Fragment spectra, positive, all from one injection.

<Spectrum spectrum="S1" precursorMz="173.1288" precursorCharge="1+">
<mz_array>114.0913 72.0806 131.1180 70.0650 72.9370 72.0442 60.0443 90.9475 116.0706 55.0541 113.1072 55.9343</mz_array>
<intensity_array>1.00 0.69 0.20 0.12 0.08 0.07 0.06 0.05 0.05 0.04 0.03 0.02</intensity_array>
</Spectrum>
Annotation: Formula C8H16N2O2, ion [M+H]+. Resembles N-(4-acetamidobutyl)acetamide (CC(=O)NCCCCNC(C)=O) but not peak for peak; possibly an isomer. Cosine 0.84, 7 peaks. Retention 94 s.
Assigned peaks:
- 55.0541 C4H7+
- 60.0443 C2H6NO+
- 70.0650 C4H8N+
- 72.0442 C3H6NO+
- 72.0806 C4H10N+
- 113.1072 C6H13N2+ (C2H4O2 lost)
- 114.0913 C6H12NO+ (C2H5NO lost)
- 116.0706 C5H10NO2+ (C3H7N lost)
- 131.1180 C6H15N2O+ (C2H2O lost)

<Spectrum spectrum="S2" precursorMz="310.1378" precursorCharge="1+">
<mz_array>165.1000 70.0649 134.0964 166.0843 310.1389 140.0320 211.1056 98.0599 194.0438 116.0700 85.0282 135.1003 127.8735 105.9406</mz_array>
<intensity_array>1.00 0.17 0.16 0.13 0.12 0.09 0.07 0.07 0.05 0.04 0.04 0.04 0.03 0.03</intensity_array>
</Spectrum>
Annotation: Likely formula C12H21N3O5 ([M+Na]+, ion C12H21N3NaO5+). Retention 95 s.
Possible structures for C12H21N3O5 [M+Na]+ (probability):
- CC(=O)NCCCCC(NC(=O)CNC(C)=O)C(=O)O (in silico) (0.19)
- other (0.81)
Assigned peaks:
- 70.0649 C4H8N+
- 85.0282 C4H5O2+
- 98.0599 C5H8NO+
- 116.0700 C5H10NO2+
- 134.0964 C9H12N+
- 140.0320 C4H7NNaO3+
- 165.1000 C7H14N2NaO+
- 166.0843 C7H13NNaO2+
- 194.0438 C9H8NO4+
- 211.1056 C8H16N2NaO3+ (C4H5NO2 lost)
- 310.1389 C12H21N3NaO5+ (precursor)

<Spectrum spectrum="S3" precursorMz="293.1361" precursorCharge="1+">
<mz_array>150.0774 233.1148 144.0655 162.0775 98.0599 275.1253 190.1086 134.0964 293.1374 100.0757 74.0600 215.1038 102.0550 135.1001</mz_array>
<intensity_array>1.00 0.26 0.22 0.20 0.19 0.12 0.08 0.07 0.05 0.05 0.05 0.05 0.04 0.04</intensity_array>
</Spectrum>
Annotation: Formula C12H16N6O3 ([M+H]+), rings plus double bonds: 8. No structure assigned. Retention 97 s.
Assigned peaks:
- 74.0600 C3H8NO+
- 98.0599 C5H8NO+
- 100.0757 C5H10NO+
- 102.0550 C4H8NO2+
- 134.0964 C9H12N+
- 144.0655 C6H10NO3+
- 150.0774 C6H8N5+
- 162.0775 C7H8N5+
- 190.1086 C9H12N5+
- 215.1038 C10H11N6+ (C2H6O3 lost)
- 233.1148 C10H13N6O+ (C2H4O2 lost)
- 275.1253 C12H15N6O2+ (H2O lost)
- 293.1374 C12H17N6O3+ (precursor)

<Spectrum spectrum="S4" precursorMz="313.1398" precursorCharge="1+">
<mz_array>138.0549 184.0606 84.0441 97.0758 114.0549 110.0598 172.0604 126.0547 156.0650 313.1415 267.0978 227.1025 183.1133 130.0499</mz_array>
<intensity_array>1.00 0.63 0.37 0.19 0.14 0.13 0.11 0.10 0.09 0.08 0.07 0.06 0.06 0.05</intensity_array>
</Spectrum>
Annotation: Composition C14H21N2O6+; not identified further. Retention 99 s.
Assigned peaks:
- 84.0441 C4H6NO+
- 97.0758 C5H9N2+
- 110.0598 C6H8NO+
- 114.0549 C5H8NO2+
- 126.0547 C6H8NO2+
- 130.0499 C5H8NO3+
- 138.0549 C7H8NO2+
- 156.0650 C7H10NO3+
- 172.0604 C7H10NO4+
- 183.1133 C9H15N2O2+
- 184.0606 C8H10NO4+
- 227.1025 C10H15N2O4+ (C4H6O2 lost)
- 267.0978 C12H15N2O5+ (C2H6O lost)
- 313.1415 C14H21N2O6+ (precursor)

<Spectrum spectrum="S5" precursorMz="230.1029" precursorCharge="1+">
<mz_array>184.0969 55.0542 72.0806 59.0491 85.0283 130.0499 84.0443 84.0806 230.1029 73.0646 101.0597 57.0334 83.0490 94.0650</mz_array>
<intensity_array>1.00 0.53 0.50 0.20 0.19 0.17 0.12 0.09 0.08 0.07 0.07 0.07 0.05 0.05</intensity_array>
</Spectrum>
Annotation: Composition C10H16NO5+; not identified further. Class: Carboxylic acids and derivatives. Retention 100 s.
Assigned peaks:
- 55.0542 C4H7+
- 57.0334 C3H5O+
- 59.0491 C3H7O+
- 72.0806 C4H10N+
- 73.0646 C4H9O+
- 83.0490 C5H7O+
- 84.0443 C4H6NO+
- 84.0806 C5H10N+
- 85.0283 C4H5O2+
- 94.0650 C6H8N+
- 101.0597 C5H9O2+
- 130.0499 C5H8NO3+
- 184.0969 C9H14NO3+ (CH2O2 lost)
- 230.1029 C10H16NO5+ (precursor)

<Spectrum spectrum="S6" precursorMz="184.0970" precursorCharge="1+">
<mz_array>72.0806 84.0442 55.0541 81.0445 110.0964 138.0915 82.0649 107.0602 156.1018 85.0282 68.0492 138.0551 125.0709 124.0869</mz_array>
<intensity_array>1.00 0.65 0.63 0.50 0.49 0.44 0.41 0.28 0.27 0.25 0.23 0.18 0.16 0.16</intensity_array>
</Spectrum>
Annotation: Composition C9H14NO3+; not identified further. May be an in-source fragment. Retention 100 s.
Assigned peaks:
- 55.0541 C4H7+
- 68.0492 C4H6N+
- 72.0806 C4H10N+
- 82.0649 C5H8N+
- 84.0442 C4H6NO+
- 85.0282 C4H5O2+ (C5H9NO lost)
- 110.0964 C7H12N+ (C2H2O3 lost)
- 138.0551 C7H8NO2+ (C2H6O lost)
- 138.0915 C8H12NO+ (CH2O2 lost)
- 156.1018 C8H14NO2+ (CO lost)

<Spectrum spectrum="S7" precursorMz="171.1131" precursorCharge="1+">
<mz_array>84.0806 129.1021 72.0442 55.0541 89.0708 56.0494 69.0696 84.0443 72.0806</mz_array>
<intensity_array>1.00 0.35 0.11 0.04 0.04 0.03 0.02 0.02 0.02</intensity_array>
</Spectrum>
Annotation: Likely formula C8H14N2O2 ([M+H]+, ion C8H15N2O2+). Retention 101 s.
Assigned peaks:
- 55.0541 C4H7+
- 72.0442 C3H6NO+ (C5H9NO lost)
- 84.0806 C5H10N+ (C3H5NO2 lost)
- 89.0708 C3H9N2O+ (C5H6O lost)
- 129.1021 C6H13N2O+ (C2H2O lost)

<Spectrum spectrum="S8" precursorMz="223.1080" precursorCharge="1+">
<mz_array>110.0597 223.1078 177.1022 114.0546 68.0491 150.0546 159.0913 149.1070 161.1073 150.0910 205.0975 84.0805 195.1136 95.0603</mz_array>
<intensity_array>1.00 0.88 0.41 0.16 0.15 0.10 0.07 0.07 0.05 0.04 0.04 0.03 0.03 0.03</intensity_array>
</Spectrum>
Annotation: Composition C11H15N2O3+; not identified further. Retention 108 s.
Assigned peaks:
- 68.0491 C4H6N+
- 110.0597 C6H8NO+
- 114.0546 C5H8NO2+
- 149.1070 C9H13N2+ (C2H2O3 lost)
- 150.0546 C8H8NO2+ (C3H7NO lost)
- 150.0910 C9H12NO+ (C2H3NO2 lost)
- 159.0913 C10H11N2+ (CH2O2 + H2O lost)
- 161.1073 C10H13N2+ (CH2O3 lost)
- 177.1022 C10H13N2O+ (CH2O2 lost)
- 205.0975 C11H13N2O2+ (H2O lost)
- 223.1078 C11H15N2O3+ (precursor)

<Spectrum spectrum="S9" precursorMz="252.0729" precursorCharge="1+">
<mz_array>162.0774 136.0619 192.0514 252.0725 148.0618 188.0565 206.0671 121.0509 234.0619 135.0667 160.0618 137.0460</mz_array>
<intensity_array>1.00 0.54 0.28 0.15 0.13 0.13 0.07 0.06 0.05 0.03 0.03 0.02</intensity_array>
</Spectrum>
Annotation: Composition C9H10N5O4+; not identified further. Class: Carboxylic acids and derivatives. Retention 108 s.
Assigned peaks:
- 121.0509 C5H5N4+
- 136.0619 C5H6N5+
- 148.0618 C6H6N5+
- 162.0774 C7H8N5+ (C2H2O4 lost)
- 188.0565 C8H6N5O+ (CH2O2 + H2O lost)
- 192.0514 C7H6N5O2+ (C2H4O2 lost)
- 206.0671 C8H8N5O2+ (CH2O2 lost)
- 234.0619 C9H8N5O3+ (H2O lost)
- 252.0725 C9H10N5O4+ (precursor)

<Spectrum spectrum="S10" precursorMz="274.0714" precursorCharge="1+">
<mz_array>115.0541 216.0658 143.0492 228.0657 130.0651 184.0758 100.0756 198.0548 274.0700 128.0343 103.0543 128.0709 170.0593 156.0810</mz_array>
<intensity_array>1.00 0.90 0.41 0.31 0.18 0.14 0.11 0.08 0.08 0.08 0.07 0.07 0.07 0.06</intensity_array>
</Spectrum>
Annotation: Composition C14H12NO5+; not identified further. Retention 109 s.
Assigned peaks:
- 103.0543 C8H7+
- 115.0541 C9H7+
- 128.0343 C5H6NO3+
- 130.0651 C9H8N+
- 143.0492 C10H7O+
- 156.0810 C11H10N+
- 170.0593 C11H8NO+
- 184.0758 C12H10NO+ (C2H2O4 lost)
- 198.0548 C12H8NO2+ (C2H4O3 lost)
- 216.0658 C12H10NO3+ (C2H2O2 lost)
- 228.0657 C13H10NO3+ (CH2O2 lost)
- 274.0700 C14H12NO5+ (precursor)

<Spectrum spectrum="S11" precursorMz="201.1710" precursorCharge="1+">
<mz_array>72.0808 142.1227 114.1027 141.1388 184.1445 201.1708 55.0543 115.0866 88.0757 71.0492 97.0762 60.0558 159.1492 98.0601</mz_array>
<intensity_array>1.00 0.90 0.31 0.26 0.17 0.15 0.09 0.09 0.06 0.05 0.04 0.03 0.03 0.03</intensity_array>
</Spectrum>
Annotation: Likely formula C9H20N4O ([M+H]+, ion C9H21N4O+). Retention 110 s.
Possible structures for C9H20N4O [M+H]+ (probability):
- N-[4-(diaminomethylideneamino)butyl]butanamide, CCCC(=O)NCCCCNC(=N)N (0.30)
- other (0.70)
Assigned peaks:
- 55.0543 C4H7+
- 71.0492 C4H7O+
- 72.0808 C4H10N+
- 88.0757 C4H10NO+
- 114.1027 C5H12N3+ (C4H9NO lost)
- 115.0866 C5H11N2O+ (C4H10N2 lost)
- 141.1388 C8H17N2+ (CH4N2O lost)
- 142.1227 C8H16NO+ (CH5N3 lost)
- 184.1445 C9H18N3O+ (NH3 lost)
- 201.1708 C9H21N4O+ (precursor)

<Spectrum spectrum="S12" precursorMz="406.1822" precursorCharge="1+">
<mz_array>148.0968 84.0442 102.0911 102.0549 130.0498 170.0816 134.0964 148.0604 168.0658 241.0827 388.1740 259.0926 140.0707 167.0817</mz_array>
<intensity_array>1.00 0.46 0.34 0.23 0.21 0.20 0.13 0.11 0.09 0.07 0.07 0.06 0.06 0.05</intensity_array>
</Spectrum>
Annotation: Likely formula C16H27N3O9 ([M+H]+, ion C16H28N3O9+). Retention 112 s.
Assigned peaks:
- 84.0442 C4H6NO+
- 102.0549 C4H8NO2+
- 102.0911 C5H12NO+
- 130.0498 C5H8NO3+
- 134.0964 C9H12N+
- 140.0707 C7H10NO2+
- 148.0604 C5H10NO4+
- 148.0968 C6H14NO3+
- 167.0817 C8H11N2O2+
- 168.0658 C8H10NO3+
- 170.0816 C8H12NO3+
- 241.0827 C10H13N2O5+
- 259.0926 C10H15N2O6+

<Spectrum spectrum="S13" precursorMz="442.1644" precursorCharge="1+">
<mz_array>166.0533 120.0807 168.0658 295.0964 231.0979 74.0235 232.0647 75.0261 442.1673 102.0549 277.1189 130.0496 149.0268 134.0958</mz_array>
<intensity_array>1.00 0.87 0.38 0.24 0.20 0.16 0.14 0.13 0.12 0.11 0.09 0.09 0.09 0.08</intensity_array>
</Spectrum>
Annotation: Likely formula C19H27N3O7S ([M+H]+, ion C19H28N3O7S+). Retention 112 s.
Assigned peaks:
- 74.0235 C2H4NO2+
- 75.0261 C3H7S+
- 102.0549 C4H8NO2+
- 120.0807 C8H10N+
- 130.0496 C5H8NO3+
- 134.0958 C9H12N+
- 149.0268 C5H9O3S+
- 166.0533 C5H12NO3S+
- 168.0658 C8H10NO3+
- 231.0979 C9H15N2O5+
- 277.1189 C14H17N2O4+
- 442.1673 C19H28N3O7S+ (precursor)

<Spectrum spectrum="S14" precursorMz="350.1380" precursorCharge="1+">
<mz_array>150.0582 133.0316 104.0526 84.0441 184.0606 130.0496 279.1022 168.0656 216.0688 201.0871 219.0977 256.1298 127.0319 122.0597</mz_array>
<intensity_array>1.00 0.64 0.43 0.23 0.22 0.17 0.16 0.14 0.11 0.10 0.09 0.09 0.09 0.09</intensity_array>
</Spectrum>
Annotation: Likely formula C13H23N3O6S ([M+H]+, ion C13H24N3O6S+). Class: Carboxylic acids and derivatives. Retention 113 s.
Possible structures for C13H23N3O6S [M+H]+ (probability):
- CSCCC(NC(=O)CCC(NC(=O)C(C)N)C(=O)O)C(=O)O (in silico) (0.22)
- other (0.78)
Assigned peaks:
- 84.0441 C4H6NO+
- 104.0526 C4H10NS+
- 122.0597 C7H8NO+
- 127.0319 C5H7N2S+
- 130.0496 C5H8NO3+
- 133.0316 C5H9O2S+
- 150.0582 C5H12NO2S+
- 168.0656 C8H10NO3+
- 184.0606 C8H10NO4+
- 201.0871 C8H13N2O4+
- 216.0688 C9H14NO3S+
- 219.0977 C8H15N2O5+
- 256.1298 C11H18N3O4+ (C2H6O2S lost)

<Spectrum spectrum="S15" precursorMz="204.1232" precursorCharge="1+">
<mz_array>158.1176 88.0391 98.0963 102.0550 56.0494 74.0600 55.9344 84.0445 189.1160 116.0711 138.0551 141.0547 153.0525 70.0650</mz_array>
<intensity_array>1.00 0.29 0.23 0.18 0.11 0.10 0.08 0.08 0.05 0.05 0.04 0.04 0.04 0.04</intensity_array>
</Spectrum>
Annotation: Composition C9H18NO4+; not identified further. Retention 113 s.
Assigned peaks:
- 56.0494 C3H6N+
- 70.0650 C4H8N+
- 74.0600 C3H8NO+
- 84.0445 C4H6NO+
- 88.0391 C3H6NO2+
- 98.0963 C6H12N+
- 102.0550 C4H8NO2+
- 116.0711 C5H10NO2+ (C4H8O2 lost)
- 138.0551 C7H8NO2+ (C2H10O2 lost)
- 141.0547 C7H9O3+ (C2H9NO lost)
- 158.1176 C8H16NO2+ (CH2O2 lost)

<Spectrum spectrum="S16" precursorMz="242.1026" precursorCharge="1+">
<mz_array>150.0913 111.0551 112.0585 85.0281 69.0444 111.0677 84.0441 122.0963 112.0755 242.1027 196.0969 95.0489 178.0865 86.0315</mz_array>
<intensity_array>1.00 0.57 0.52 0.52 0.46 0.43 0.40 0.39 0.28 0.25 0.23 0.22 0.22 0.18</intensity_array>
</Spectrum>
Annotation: Composition C11H16NO5+; not identified further. Retention 113 s.
Assigned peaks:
- 84.0441 C4H6NO+
- 85.0281 C4H5O2+
- 95.0489 C6H7O+
- 112.0755 C6H10NO+
- 122.0963 C8H12N+
- 150.0913 C9H12NO+ (C2H4O4 lost)
- 178.0865 C10H12NO2+ (CH2O2 + H2O lost)
- 196.0969 C10H14NO3+ (CH2O2 lost)
- 242.1027 C11H16NO5+ (precursor)

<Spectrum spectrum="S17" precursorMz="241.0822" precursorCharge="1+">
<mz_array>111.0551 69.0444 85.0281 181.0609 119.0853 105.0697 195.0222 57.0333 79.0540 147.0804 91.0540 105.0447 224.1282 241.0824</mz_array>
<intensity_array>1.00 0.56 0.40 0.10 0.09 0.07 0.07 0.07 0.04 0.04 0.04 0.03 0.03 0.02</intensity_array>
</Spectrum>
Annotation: Composition C10H13N2O5+; not identified further. May be an in-source fragment. Retention 114 s.
Assigned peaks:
- 57.0333 C3H5O+
- 69.0444 C3H5N2+
- 85.0281 C4H5O2+
- 105.0697 C8H9+
- 111.0551 C5H7N2O+
- 119.0853 C9H11+
- 181.0609 C8H9N2O3+ (C2H4O2 lost)
- 241.0824 C10H13N2O5+ (precursor)

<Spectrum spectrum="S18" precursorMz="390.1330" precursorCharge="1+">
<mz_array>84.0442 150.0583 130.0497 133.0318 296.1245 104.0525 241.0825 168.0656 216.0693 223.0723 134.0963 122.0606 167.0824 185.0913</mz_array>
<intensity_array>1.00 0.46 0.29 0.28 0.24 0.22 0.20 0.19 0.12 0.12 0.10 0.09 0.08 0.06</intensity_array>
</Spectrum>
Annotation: Composition C15H24N3O7S+; not identified further. Retention 116 s.
Assigned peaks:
- 84.0442 C4H6NO+
- 104.0525 C4H10NS+
- 122.0606 C7H8NO+
- 130.0497 C5H8NO3+
- 133.0318 C5H9O2S+
- 134.0963 C9H12N+
- 150.0583 C5H12NO2S+
- 168.0656 C8H10NO3+
- 185.0913 C8H13N2O3+
- 216.0693 C9H14NO3S+
- 241.0825 C10H13N2O5+
- 296.1245 C13H18N3O5+ (C2H6O2S lost)

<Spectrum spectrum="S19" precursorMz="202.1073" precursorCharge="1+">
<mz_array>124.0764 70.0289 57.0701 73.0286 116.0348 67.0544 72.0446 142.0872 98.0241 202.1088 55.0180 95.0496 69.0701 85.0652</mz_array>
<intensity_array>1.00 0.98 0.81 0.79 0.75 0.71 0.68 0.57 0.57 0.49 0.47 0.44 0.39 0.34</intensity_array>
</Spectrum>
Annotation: Composition C9H16NO4+; not identified further. Retention 116 s.
Possible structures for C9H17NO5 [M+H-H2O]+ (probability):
- pantothenic acid, CC(C)(CO)C(O)C(=O)NCCC(=O)O (0.23)
- 3-[(2,5-dihydroxy-4-methylpentanoyl)amino]propanoic acid, CC(CO)CC(O)C(=O)NCCC(=O)O (0.04)
- other (0.73)
Assigned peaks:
- 55.0180 C3H3O+
- 57.0701 C4H9+
- 67.0544 C5H7+
- 69.0701 C5H9+
- 70.0289 C3H4NO+
- 72.0446 C3H6NO+
- 73.0286 C3H5O2+
- 85.0652 C5H9O+
- 95.0496 C6H7O+
- 98.0241 C4H4NO2+
- 116.0348 C4H6NO3+ (C5H10O lost)
- 124.0764 C7H10NO+ (C2H6O3 lost)
- 202.1088 C9H16NO4+ (precursor)

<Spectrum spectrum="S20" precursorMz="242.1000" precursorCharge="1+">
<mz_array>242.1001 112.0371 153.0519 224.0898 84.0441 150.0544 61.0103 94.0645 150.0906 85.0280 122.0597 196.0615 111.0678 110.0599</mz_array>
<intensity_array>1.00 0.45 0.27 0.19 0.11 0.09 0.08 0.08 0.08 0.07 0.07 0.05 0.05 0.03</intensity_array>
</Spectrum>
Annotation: pantothenic acid, CC(C)(CO)C(O)C(=O)NCCC(=O)O; C9H17NO5, [M+Na]+. No standard was run. Retention 117 s.
Possible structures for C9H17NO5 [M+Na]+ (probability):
- pantothenic acid, CC(C)(CO)C(O)C(=O)NCCC(=O)O (0.91)
- other (0.09)
Assigned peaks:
- 84.0441 C4H6NO+
- 85.0280 C4H5O2+
- 94.0645 C6H8N+
- 110.0599 C6H8NO+
- 112.0371 C3H7NNaO2+
- 122.0597 C7H8NO+
- 150.0544 C8H8NO2+ (CH9NaO3 lost)
- 150.0906 C9H12NO+ (H5NaO4 lost)
- 153.0519 C6H10NaO3+ (C3H7NO2 lost)
- 224.0898 C9H15NNaO4+ (H2O lost)
- 242.1001 C9H17NNaO5+ (precursor)

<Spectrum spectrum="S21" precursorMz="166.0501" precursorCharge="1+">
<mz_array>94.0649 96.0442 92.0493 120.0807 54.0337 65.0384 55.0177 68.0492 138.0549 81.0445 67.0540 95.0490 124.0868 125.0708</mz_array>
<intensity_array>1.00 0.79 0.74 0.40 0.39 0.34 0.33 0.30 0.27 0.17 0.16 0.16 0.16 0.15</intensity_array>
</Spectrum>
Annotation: Composition C8H8NO3+; not identified further. Retention 118 s.
Assigned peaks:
- 54.0337 C3H4N+
- 55.0177 C3H3O+
- 65.0384 C5H5+
- 67.0540 C5H7+ (C3HNO3 lost)
- 68.0492 C4H6N+ (C4H2O3 lost)
- 92.0493 C6H6N+ (C2H2O3 lost)
- 94.0649 C6H8N+ (C2O3 lost)
- 95.0490 C6H7O+ (C2HNO2 lost)
- 96.0442 C5H6NO+ (C3H2O2 lost)
- 138.0549 C7H8NO2+ (CO lost)

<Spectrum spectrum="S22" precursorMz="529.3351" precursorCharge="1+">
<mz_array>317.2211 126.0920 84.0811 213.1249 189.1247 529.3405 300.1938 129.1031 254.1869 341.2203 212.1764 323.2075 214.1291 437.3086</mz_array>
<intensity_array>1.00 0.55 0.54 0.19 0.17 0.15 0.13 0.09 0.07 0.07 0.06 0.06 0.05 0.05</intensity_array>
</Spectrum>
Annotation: Likely formula C24H44N6O7 ([M+H]+, ion C24H45N6O7+). Class: Carboxylic acids and derivatives. Retention 119 s.
Assigned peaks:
- 84.0811 C5H10N+
- 126.0920 C7H12NO+
- 212.1764 C11H22N3O+
- 213.1249 C13H15N3+•
- 254.1869 C13H24N3O2+
- 323.2075 C16H27N4O3+
- 437.3086 C18H41N6O6+ (C6H4O lost)

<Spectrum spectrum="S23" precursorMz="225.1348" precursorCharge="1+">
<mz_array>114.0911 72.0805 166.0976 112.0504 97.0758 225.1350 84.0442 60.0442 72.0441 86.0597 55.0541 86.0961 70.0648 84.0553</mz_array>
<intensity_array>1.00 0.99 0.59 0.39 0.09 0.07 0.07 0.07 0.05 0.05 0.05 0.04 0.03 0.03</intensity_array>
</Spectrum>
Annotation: Composition C10H17N4O2+; not identified further. Retention 120 s.
Assigned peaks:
- 55.0541 C4H7+
- 60.0442 C2H6NO+
- 72.0441 C3H6NO+
- 72.0805 C4H10N+
- 84.0442 C4H6NO+
- 86.0597 C4H8NO+
- 86.0961 C5H12N+
- 97.0758 C5H9N2+
- 112.0504 C4H6N3O+
- 114.0911 C6H12NO+
- 166.0976 C8H12N3O+ (C2H5NO lost)
- 225.1350 C10H17N4O2+ (precursor)

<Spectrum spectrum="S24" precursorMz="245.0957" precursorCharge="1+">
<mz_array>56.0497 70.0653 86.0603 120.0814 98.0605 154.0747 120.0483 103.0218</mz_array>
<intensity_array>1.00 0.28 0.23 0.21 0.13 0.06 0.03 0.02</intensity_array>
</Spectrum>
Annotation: Composition C10H17N2O3S+; not identified further. Retention 121 s.
Possible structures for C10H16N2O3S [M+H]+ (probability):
- Cyclo(L-Pro-OMet), C[S+]([O-])CCC1NC(=O)C2CCCN2C1=O (0.20)
- CSCCC1NC(=O)C2CC(O)CN2C1=O (0.04)
- other (0.76)
Assigned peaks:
- 56.0497 C3H6N+
- 70.0653 C4H8N+
- 86.0603 C4H8NO+
- 98.0605 C5H8NO+
- 120.0814 C8H10N+

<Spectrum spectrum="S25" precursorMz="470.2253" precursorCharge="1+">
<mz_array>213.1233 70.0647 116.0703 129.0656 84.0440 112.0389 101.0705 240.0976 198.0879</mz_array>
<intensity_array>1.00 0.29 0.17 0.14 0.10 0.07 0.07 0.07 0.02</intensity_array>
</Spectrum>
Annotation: Composition C20H32N5O8+; not identified further. Retention 122 s.
Assigned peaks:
- 70.0647 C4H8N+
- 84.0440 C4H6NO+
- 101.0705 C4H9N2O+
- 112.0389 C5H6NO2+
- 116.0703 C5H10NO2+
- 129.0656 C5H9N2O2+
- 213.1233 C10H17N2O3+
- 240.0976 C10H14N3O4+

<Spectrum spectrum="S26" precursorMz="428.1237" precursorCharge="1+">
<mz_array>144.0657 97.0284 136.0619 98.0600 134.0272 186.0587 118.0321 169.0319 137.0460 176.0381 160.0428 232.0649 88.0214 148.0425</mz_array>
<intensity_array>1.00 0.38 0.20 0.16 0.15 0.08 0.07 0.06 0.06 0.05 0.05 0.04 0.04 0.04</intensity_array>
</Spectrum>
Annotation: Likely formula C16H21N5O7S ([M+H]+, ion C16H22N5O7S+). Retention 122 s.
Possible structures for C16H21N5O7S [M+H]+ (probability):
- CC(=O)NC(CCSCC1OC(n2cnc3c(O)ncnc32)C(O)C1O)C(=O)O (in silico) (0.22)
- other (0.78)
Assigned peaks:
- 97.0284 C5H5O2+
- 98.0600 C5H8NO+
- 118.0321 C4H8NOS+
- 134.0272 C4H8NO2S+
- 136.0619 C5H6N5+
- 137.0460 C5H5N4O+
- 144.0657 C6H10NO3+
- 160.0428 C6H10NO2S+
- 169.0319 C8H9O2S+
- 176.0381 C6H10NO3S+
- 186.0587 C8H12NO2S+
- 232.0649 C10H10N5S+

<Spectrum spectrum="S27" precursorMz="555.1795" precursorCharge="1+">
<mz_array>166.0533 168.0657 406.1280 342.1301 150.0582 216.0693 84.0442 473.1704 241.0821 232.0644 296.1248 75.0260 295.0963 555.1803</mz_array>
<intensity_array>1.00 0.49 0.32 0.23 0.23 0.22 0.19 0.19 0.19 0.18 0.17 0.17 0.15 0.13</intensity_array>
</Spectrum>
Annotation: Likely formula C20H34N4O10S2 ([M+H]+, ion C20H35N4O10S2+). Retention 122 s.
Assigned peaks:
- 75.0260 C3H7S+
- 84.0442 C4H6NO+
- 150.0582 C5H12NO2S+
- 166.0533 C5H12NO3S+
- 168.0657 C8H10NO3+
- 216.0693 C9H14NO3S+
- 232.0644 C9H14NO4S+
- 406.1280 C15H24N3O8S+
- 473.1704 C19H29N4O8S+ (CH6O2S lost)
- 555.1803 C20H35N4O10S2+ (precursor)

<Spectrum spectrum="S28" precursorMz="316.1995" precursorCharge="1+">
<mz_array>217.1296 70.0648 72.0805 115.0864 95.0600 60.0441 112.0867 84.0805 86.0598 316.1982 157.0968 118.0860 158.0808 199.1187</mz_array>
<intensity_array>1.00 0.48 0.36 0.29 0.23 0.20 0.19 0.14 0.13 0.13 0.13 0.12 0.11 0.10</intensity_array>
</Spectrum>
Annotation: Likely formula C13H25N5O4 ([M+H]+, ion C13H26N5O4+). Class: Carboxylic acids and derivatives. Retention 123 s.
Possible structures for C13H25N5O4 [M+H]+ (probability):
- CC(=O)NC(CCCN=C(N)N)C(=O)NC(C(=O)O)C(C)C (0.20)
- other (0.80)
Assigned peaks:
- 60.0441 C2H6NO+
- 70.0648 C4H8N+
- 72.0805 C4H10N+
- 84.0805 C5H10N+
- 86.0598 C4H8NO+
- 95.0600 C5H7N2+
- 112.0867 C5H10N3+
- 115.0864 C5H11N2O+
- 118.0860 C5H12NO2+
- 157.0968 C7H13N2O2+
- 158.0808 C7H12NO3+
- 199.1187 C8H15N4O2+
- 217.1296 C8H17N4O3+ (C5H9NO lost)
- 316.1982 C13H26N5O4+ (precursor)

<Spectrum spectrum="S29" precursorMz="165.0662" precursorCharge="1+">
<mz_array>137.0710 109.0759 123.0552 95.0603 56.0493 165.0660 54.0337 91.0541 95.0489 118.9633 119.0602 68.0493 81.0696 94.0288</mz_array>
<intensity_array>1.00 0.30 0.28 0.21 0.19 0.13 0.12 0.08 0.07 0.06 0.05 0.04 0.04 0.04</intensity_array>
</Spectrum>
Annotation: Composition C8H9N2O2+; not identified further. Retention 125 s.
Assigned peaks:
- 54.0337 C3H4N+
- 56.0493 C3H6N+
- 91.0541 C7H7+ (CH2N2O2 lost)
- 95.0489 C6H7O+ (C2H2N2O lost)
- 95.0603 C5H7N2+ (C3H2O2 lost)
- 109.0759 C6H9N2+ (C2O2 lost)
- 119.0602 C7H7N2+ (CH2O2 lost)
- 123.0552 C6H7N2O+ (C2H2O lost)
- 137.0710 C7H9N2O+ (CO lost)
- 165.0660 C8H9N2O2+ (precursor)

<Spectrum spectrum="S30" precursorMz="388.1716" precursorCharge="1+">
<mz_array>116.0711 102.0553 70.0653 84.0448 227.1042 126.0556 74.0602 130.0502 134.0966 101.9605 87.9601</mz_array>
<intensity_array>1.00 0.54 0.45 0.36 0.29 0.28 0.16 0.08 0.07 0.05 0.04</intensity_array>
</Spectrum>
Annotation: Likely formula C16H25N3O8 ([M+H]+, ion C16H26N3O8+). Retention 126 s.
Assigned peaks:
- 70.0653 C4H8N+
- 74.0602 C3H8NO+
- 84.0448 C4H6NO+
- 102.0553 C4H8NO2+
- 116.0711 C5H10NO2+
- 126.0556 C6H8NO2+
- 130.0502 C5H8NO3+
- 134.0966 C9H12N+
- 227.1042 C13H13N3O+•

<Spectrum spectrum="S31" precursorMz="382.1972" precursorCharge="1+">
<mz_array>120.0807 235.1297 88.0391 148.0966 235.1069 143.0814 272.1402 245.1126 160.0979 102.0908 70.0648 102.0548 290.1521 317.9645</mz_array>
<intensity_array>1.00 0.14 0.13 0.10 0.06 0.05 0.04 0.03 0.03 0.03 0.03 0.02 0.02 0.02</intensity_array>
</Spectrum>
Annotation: Likely formula C18H27N3O6 ([M+H]+, ion C18H28N3O6+). Retention 127 s.
Assigned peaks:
- 88.0391 C3H6NO2+
- 120.0807 C8H10N+
- 143.0814 C6H11N2O2+
- 148.0966 C6H14NO3+
- 235.1069 C12H15N2O3+

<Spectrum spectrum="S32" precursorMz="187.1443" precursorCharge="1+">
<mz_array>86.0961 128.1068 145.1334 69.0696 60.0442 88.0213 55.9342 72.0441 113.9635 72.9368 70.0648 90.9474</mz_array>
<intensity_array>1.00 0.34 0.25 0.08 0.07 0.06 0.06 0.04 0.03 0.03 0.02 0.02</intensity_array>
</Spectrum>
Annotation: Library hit: N-(5-acetamidopentyl)acetamide; C9H18N2O2; [M+H]+; CC(=O)NCCCCCNC(C)=O. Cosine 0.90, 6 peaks. Retention 127 s.
Assigned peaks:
- 60.0442 C2H6NO+
- 69.0696 C5H9+
- 72.0441 C3H6NO+
- 86.0961 C5H12N+
- 128.1068 C7H14NO+ (*CCCCCNC(C)=O)
- 145.1334 C7H17N2O+ (C2H2O lost)

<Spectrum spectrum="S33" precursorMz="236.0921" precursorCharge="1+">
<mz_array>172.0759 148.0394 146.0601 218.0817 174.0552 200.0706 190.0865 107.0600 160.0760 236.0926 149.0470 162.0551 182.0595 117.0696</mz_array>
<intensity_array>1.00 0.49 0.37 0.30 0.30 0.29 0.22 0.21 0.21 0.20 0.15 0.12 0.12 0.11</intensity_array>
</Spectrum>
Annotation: Likely formula C12H13NO4 ([M+H]+, ion C12H14NO4+). Retention 127 s.
Assigned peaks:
- 117.0696 C9H9+
- 146.0601 C9H8NO+ (C3H6O3 lost)
- 148.0394 C8H6NO2+ (C4H8O2 lost)
- 149.0470 C8H7NO2+•
- 160.0760 C10H10NO+ (C2H4O3 lost)
- 162.0551 C9H8NO2+ (C3H6O2 lost)
- 172.0759 C11H10NO+ (CH2O2 + H2O lost)
- 174.0552 C10H8NO2+ (C2H6O2 lost)
- 182.0595 C12H8NO+ (3 H2O lost)
- 190.0865 C11H12NO2+ (CH2O2 lost)
- 200.0706 C12H10NO2+ (2 H2O lost)
- 218.0817 C12H12NO3+ (H2O lost)
- 236.0926 C12H14NO4+ (precursor)

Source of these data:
Source: Amycolatopsis japonicum
Mass spectrometer: Orbitrap ID-X
Preparation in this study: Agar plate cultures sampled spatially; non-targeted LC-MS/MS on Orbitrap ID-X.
Sample metadata: genotype: EDDS gene deletion mutant; setting: agar plate
Data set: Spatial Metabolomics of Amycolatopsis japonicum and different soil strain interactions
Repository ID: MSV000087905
